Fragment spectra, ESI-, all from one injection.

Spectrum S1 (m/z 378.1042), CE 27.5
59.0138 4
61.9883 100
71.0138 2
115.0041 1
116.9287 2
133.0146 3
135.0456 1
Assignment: Formula only (level 4): ion C14H20NO11-; adduct uncertain.

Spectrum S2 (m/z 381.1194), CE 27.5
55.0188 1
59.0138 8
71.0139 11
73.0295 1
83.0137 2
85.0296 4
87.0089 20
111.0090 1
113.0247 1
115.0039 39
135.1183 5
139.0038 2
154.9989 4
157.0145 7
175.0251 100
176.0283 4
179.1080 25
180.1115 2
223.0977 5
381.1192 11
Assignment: Ion C18H21O9-, likely [M-H]- of C18H22O9; structure open. Confidence 0.92.
Assigned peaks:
381.1192: C18H21O9- (precursor)
223.0977: C12H15O4-
179.1080: C11H15O2-
175.0251: C6H7O6-
157.0145: C6H5O5-
135.1183: C10H15-
115.0039: C4H3O4-
87.0089: C3H3O3-
71.0139: C3H3O2-
59.0138: C2H3O2-

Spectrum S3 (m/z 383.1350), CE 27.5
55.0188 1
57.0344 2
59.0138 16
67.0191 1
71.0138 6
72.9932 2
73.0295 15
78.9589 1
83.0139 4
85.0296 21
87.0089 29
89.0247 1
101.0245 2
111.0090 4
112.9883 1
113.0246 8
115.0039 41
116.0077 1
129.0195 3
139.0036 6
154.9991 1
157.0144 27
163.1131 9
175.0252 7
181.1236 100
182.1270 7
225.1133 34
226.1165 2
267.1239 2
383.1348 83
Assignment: Composition C18H23O9-; not identified further. Confidence 0.94.
Assigned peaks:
383.1348: C18H23O9- (precursor)
225.1133: C12H17O4-
181.1236: C11H17O2-
175.0252: C6H7O6-
163.1131: C11H15O-
157.0144: C6H5O5-
115.0039: C4H3O4-
113.0246: C5H5O3-
87.0089: C3H3O3-
85.0296: C4H5O2-
73.0295: C3H5O2-
71.0138: C3H3O2-
59.0138: C2H3O2-

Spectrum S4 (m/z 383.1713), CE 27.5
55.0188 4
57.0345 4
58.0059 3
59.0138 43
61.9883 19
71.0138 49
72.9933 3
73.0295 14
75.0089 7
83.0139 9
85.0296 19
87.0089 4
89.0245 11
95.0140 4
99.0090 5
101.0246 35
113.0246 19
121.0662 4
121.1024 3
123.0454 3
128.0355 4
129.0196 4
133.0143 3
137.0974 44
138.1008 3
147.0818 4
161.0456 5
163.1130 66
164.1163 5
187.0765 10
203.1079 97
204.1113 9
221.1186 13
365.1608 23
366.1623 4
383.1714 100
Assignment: Composition C19H27O8-; not identified further. Confidence 1.00.
Assigned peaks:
383.1714: C19H27O8- (precursor)
365.1608: C19H25O7- loss of H2O
221.1186: C13H17O3-
203.1079: C13H15O2-
187.0765: C12H11O2-
163.1130: C11H15O-
161.0456: C6H9O5-
137.0974: C9H13O-
113.0246: C5H5O3-
101.0246: C4H5O3-
99.0090: C4H3O3-
89.0245: C3H5O3-
87.0089: C3H3O3-
85.0296: C4H5O2-
83.0139: C4H3O2-
75.0089: C2H3O3-
73.0295: C3H5O2-
71.0138: C3H3O2-
59.0138: C2H3O2-

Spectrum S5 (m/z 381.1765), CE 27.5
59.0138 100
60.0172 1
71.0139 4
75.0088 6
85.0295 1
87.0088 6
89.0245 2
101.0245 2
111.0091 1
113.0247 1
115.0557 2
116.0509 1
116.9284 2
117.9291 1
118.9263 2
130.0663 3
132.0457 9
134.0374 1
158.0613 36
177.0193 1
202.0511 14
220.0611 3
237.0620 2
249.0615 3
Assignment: Composition C16H29O10-; not identified further. Confidence 0.99.
Assigned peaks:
87.0088: C3H3O3-
75.0088: C2H3O3-
59.0138: C2H3O2-

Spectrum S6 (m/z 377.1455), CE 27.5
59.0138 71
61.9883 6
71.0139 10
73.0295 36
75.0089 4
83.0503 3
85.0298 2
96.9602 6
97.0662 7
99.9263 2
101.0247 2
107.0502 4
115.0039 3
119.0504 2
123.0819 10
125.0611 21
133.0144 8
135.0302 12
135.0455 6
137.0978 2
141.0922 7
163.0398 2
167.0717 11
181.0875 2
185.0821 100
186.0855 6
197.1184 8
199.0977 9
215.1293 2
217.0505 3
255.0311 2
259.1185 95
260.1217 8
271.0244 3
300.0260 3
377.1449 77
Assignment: Composition C16H25O10-; not identified further. Confidence 1.00.
Assigned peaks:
377.1449: C16H25O10- (precursor)
259.1185: C12H19O6-
199.0977: C10H15O4-
197.1184: C11H17O3-
185.0821: C9H13O4-
167.0717: C9H11O3-
141.0922: C8H13O2-
135.0455: C8H7O2-
135.0302: C4H7O5-
133.0144: C4H5O5-
125.0611: C7H9O2-
123.0819: C8H11O-
107.0502: C7H7O-
97.0662: C6H9O-
73.0295: C3H5O2-
71.0139: C3H3O2-
59.0138: C2H3O2-

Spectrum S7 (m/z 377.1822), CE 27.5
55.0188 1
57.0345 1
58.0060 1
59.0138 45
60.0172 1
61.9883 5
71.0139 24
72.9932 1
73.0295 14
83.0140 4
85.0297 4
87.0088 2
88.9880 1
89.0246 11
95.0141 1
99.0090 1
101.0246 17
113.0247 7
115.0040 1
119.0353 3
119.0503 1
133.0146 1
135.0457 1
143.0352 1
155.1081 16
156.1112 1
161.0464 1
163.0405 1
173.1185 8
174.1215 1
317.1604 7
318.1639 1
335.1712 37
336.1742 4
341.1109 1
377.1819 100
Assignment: Composition C17H29O9-; not identified further. Confidence 1.00.
Assigned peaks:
377.1819: C17H29O9- (precursor)
335.1712: C15H27O8- loss of C2H2O
317.1604: C15H25O7- loss of C2H4O2
173.1185: C9H17O3-
155.1081: C9H15O2-
119.0353: C4H7O4-
113.0247: C5H5O3-
101.0246: C4H5O3-
89.0246: C3H5O3-
85.0297: C4H5O2-
83.0140: C4H3O2-
73.0295: C3H5O2-
71.0139: C3H3O2-
59.0138: C2H3O2-

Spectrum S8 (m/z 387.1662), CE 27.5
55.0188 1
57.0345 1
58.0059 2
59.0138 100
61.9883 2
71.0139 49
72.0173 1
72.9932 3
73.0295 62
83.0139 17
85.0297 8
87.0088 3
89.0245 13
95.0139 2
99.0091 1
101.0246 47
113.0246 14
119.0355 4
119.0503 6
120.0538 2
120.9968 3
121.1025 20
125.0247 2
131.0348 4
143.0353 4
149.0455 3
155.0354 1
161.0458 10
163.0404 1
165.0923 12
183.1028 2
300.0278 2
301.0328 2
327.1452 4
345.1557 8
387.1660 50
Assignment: Ion C18H27O9-, likely [M-H]- of C18H28O9; structure open. Confidence 0.99.
Structure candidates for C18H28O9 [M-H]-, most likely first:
0.19 CC(=O)OCC1OC(OCC=C(C)CCC=C(C)C(=O)O)C(O)C(O)C1O (in silico)
0.04 CC(=O)OCC1OC(OCC(C)=CCCC(C)=CC(=O)O)C(O)C(O)C1O (in silico)
0.77 not listed
Assigned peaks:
387.1660: C18H27O9- (precursor)
345.1557: C16H25O8- loss of C2H2O
165.0923: C10H13O2-
161.0458: C6H9O5-
143.0353: C6H7O4-
121.1025: C9H13-
119.0503: C8H7O-
119.0355: C4H7O4-
113.0246: C5H5O3-
101.0246: C4H5O3-
89.0245: C3H5O3-
85.0297: C4H5O2-
83.0139: C4H3O2-
73.0295: C3H5O2-
71.0139: C3H3O2-
59.0138: C2H3O2-

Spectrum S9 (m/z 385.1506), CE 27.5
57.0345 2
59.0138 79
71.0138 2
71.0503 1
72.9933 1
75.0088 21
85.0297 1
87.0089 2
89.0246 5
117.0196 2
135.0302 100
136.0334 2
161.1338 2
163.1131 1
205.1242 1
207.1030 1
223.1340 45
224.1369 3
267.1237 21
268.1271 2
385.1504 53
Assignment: Ion C18H25O9-, likely [M-H]- of C18H26O9; structure open. Confidence 0.86.
Assigned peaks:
385.1504: C18H25O9- (precursor)
267.1237: C14H19O5-
223.1340: C13H19O3-
135.0302: C4H7O5-
89.0246: C3H5O3-
75.0088: C2H3O3-
59.0138: C2H3O2-

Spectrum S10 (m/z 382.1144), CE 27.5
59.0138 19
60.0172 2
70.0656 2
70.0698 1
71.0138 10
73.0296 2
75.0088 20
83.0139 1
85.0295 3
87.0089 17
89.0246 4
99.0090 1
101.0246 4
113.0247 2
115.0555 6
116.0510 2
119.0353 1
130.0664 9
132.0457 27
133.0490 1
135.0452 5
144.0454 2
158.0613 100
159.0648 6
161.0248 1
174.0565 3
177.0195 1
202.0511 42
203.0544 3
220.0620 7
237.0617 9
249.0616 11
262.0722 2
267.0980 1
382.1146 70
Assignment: Ion C17H20NO9-, likely [M-H]- of C17H21NO9; structure open. Confidence 1.00.
Structure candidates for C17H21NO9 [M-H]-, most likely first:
0.09 O=C(O)C(Cc1c[nH]c2ccc(O)cc12)OC1OC(CO)C(O)C(O)C1O (in silico)
0.03 O=C(O)C(CC1C(=O)Nc2ccccc21)OC1OC(CO)C(O)C(O)C1O (in silico)
0.88 not listed
Assigned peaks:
382.1146: C17H20NO9- (precursor)
249.0616: C9H13O8-
237.0617: C8H13O8-
220.0620: C11H10NO4-
202.0511: C11H8NO3-
158.0613: C10H8NO-
135.0452: C8H7O2-
132.0457: C8H6NO-
130.0664: C9H8N-
115.0555: C9H7-
101.0246: C4H5O3-
89.0246: C3H5O3-
87.0089: C3H3O3-
75.0088: C2H3O3-
71.0138: C3H3O2-
59.0138: C2H3O2-

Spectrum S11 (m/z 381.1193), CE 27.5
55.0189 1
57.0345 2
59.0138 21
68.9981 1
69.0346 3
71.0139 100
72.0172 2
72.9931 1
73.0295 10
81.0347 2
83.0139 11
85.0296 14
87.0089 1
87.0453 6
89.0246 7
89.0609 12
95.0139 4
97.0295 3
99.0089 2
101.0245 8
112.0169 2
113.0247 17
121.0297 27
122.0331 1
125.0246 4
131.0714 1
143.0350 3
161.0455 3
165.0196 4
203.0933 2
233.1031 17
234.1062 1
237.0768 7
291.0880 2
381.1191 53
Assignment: Ion C18H21O9-, likely [M-H]- of C18H22O9; structure open. Confidence 0.99.
Assigned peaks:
381.1191: C18H21O9- (precursor)
237.0768: C12H13O5-
233.1031: C10H17O6-
125.0246: C6H5O3-
121.0297: C7H5O2-
113.0247: C5H5O3-
101.0245: C4H5O3-
95.0139: C5H3O2-
89.0609: C4H9O2-
89.0246: C3H5O3-
87.0453: C4H7O2-
85.0296: C4H5O2-
83.0139: C4H3O2-
73.0295: C3H5O2-
71.0139: C3H3O2-
59.0138: C2H3O2-

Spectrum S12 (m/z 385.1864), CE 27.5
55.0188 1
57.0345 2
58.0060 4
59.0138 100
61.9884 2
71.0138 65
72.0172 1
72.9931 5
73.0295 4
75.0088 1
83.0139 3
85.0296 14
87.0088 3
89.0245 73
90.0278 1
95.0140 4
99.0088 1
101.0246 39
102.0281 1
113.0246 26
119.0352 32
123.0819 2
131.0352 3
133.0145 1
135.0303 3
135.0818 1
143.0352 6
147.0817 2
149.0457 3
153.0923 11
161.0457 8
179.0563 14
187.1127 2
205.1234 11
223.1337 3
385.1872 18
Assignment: Ion C19H29O8-, likely [M-H]- of C19H30O8; structure open. Confidence 0.99.
Assigned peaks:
385.1872: C19H29O8- (precursor)
205.1234: C13H17O2-
179.0563: C6H11O6-
161.0457: C6H9O5-
153.0923: C9H13O2-
143.0352: C6H7O4-
119.0352: C4H7O4-
113.0246: C5H5O3-
101.0246: C4H5O3-
95.0140: C5H3O2-
89.0245: C3H5O3-
85.0296: C4H5O2-
73.0295: C3H5O2-
72.9931: C2HO3-
71.0138: C3H3O2-
59.0138: C2H3O2-

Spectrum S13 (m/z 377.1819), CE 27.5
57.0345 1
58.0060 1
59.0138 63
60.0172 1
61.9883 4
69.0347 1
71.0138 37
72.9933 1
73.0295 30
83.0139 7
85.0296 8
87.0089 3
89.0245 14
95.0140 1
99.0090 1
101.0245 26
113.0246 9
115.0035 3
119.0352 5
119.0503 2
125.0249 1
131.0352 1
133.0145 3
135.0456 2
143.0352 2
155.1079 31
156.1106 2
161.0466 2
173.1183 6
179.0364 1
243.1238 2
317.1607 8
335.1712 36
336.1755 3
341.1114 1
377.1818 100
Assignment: Composition C17H29O9-; not identified further. Confidence 1.00.
Assigned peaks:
377.1818: C17H29O9- (precursor)
335.1712: C15H27O8- loss of C2H2O
317.1607: C15H25O7- loss of C2H4O2
173.1183: C9H17O3-
155.1079: C9H15O2-
133.0145: C4H5O5-
119.0352: C4H7O4-
115.0035: C4H3O4-
113.0246: C5H5O3-
101.0245: C4H5O3-
89.0245: C3H5O3-
87.0089: C3H3O3-
85.0296: C4H5O2-
83.0139: C4H3O2-
73.0295: C3H5O2-
71.0138: C3H3O2-
59.0138: C2H3O2-

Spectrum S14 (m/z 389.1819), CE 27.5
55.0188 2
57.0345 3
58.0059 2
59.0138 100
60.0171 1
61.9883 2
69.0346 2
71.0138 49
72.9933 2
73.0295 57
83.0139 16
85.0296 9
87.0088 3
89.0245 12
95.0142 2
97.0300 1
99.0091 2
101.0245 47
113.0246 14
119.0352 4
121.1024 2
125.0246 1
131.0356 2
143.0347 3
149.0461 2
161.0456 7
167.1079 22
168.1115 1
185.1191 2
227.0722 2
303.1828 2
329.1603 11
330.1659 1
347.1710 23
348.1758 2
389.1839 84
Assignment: Composition C18H29O9-; not identified further. Confidence 1.00.
Assigned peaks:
389.1839: C18H29O9- (precursor)
347.1710: C16H27O8- loss of C2H2O
329.1603: C16H25O7- loss of C2H4O2
167.1079: C10H15O2-
161.0456: C6H9O5-
119.0352: C4H7O4-
113.0246: C5H5O3-
101.0245: C4H5O3-
89.0245: C3H5O3-
85.0296: C4H5O2-
83.0139: C4H3O2-
73.0295: C3H5O2-
71.0138: C3H3O2-
59.0138: C2H3O2-

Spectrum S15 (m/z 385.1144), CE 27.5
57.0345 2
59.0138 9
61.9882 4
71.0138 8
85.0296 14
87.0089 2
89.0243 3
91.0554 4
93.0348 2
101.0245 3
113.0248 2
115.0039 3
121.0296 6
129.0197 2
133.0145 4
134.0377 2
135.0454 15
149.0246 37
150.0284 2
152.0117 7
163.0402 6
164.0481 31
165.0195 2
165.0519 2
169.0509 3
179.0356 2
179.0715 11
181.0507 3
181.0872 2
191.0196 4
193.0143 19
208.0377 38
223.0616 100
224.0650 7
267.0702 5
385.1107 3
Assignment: Ion C17H21O10-, likely [M-H]- of C17H22O10; structure open. Confidence 0.95.
Structure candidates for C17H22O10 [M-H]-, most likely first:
0.49 Sinapic acid O-glucoside, COc1cc(C=CC(=O)O)cc(OC)c1OC1OC(CO)C(O)C(O)C1O
0.16 Sinapoylhexoside, COc1cc(C=CC(=O)OC2OC(CO)C(O)C(O)C2O)cc(OC)c1O
0.35 not listed
Assigned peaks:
385.1107: C17H21O10- (precursor)
223.0616: C11H11O5-
208.0377: C10H8O5-•
193.0143: C9H5O5-
191.0196: C6H7O7-
179.0715: C10H11O3-
164.0481: C9H8O3-•
163.0402: C9H7O3-
149.0246: C8H5O3-
135.0454: C8H7O2-
133.0145: C4H5O5-
121.0296: C7H5O2-
85.0296: C4H5O2-
71.0138: C3H3O2-
59.0138: C2H3O2-

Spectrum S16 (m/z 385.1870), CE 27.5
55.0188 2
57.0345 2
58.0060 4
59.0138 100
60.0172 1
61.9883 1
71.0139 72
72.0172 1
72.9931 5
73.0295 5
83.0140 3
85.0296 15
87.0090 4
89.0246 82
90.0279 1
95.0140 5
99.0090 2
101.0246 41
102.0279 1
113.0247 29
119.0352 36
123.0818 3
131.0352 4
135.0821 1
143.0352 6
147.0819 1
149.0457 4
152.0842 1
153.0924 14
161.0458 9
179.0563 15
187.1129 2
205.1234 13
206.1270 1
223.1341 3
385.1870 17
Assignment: Ion C19H29O8-, likely [M-H]- of C19H30O8; structure open. Confidence 0.99.
Assigned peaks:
385.1870: C19H29O8- (precursor)
205.1234: C13H17O2-
179.0563: C6H11O6-
161.0458: C6H9O5-
153.0924: C9H13O2-
143.0352: C6H7O4-
119.0352: C4H7O4-
113.0247: C5H5O3-
101.0246: C4H5O3-
95.0140: C5H3O2-
89.0246: C3H5O3-
85.0296: C4H5O2-
73.0295: C3H5O2-
72.9931: C2HO3-
71.0139: C3H3O2-
59.0138: C2H3O2-

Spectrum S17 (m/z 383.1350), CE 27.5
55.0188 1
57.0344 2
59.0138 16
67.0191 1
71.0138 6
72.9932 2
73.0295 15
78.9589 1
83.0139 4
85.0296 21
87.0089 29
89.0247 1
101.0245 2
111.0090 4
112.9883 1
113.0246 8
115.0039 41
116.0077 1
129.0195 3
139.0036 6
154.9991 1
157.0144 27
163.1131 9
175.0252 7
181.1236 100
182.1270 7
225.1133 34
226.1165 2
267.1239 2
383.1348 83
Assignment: Composition C18H23O9-; not identified further. Confidence 0.94.
Assigned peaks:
383.1348: C18H23O9- (precursor)
225.1133: C12H17O4-
181.1236: C11H17O2-
175.0252: C6H7O6-
163.1131: C11H15O-
157.0144: C6H5O5-
115.0039: C4H3O4-
113.0246: C5H5O3-
87.0089: C3H3O3-
85.0296: C4H5O2-
73.0295: C3H5O2-
71.0138: C3H3O2-
59.0138: C2H3O2-

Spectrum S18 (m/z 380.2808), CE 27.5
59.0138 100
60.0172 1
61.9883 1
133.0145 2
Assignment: Composition C22H38NO4-; not identified further. Confidence 0.95.
Assigned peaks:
59.0138: C2H3O2-

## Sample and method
Source given for the study: Carica papaya
Acquired on: Q Exactive
Project: Reference metabolome of Carica papaya, several tissues, redundant spectra removed
